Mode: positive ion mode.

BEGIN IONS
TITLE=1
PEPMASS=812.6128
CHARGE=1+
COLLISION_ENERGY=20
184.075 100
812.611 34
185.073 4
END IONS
PC 38:3, C46H86NO8P, [M+H]+; phosphatidylcholine by its class-specific fragments. Only the total of carbons and double bonds is known. Observed at 4.7 min.

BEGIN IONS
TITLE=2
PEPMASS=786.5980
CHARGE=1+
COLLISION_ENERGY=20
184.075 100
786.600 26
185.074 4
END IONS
PC 36:2, C44H84NO8P, [M+H]+; phosphatidylcholine by its class-specific fragments. Observed at 4.7 min.

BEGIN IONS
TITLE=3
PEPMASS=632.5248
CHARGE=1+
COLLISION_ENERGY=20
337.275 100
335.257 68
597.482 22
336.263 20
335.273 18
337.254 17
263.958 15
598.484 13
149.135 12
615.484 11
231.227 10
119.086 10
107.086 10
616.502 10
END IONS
Level 3: DG 18:2_18:3 | C39H66O5 | [M+NH4]+. Observed at 4.7 min.
Assigned peaks: 107.086 C8H11+; 119.086 C9H11+; 335.257 C21H35O3+; 335.273 C25H35+; 337.254 C24H33O+; 337.275 C21H37O3+; 597.482 C39H65O4+; 598.484 C38H64NO4+

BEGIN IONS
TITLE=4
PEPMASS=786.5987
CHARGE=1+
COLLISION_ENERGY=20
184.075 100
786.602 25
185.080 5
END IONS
Composition C44H85NO8P+; not identified further. Likely class: Glycerophospholipids. Observed at 4.7 min.

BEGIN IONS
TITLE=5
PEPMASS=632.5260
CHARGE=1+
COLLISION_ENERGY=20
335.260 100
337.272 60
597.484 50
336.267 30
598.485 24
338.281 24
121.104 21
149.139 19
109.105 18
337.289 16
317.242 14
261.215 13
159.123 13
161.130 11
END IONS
Composition C39H70NO5+; not identified further. Observed at 4.7 min.
Assigned peaks: 335.260 C21H35O3+; 336.267 C24H34N+; 337.272 C21H37O3+; 337.289 C25H37+; 597.484 C39H65O4+

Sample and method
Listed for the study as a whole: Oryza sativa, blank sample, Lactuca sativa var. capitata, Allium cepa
Mass spectrometer: Waters Xevo G2 Q-Tof
Sample metadata: organism: Fagopyrum esculentum; tissue: seed
Title: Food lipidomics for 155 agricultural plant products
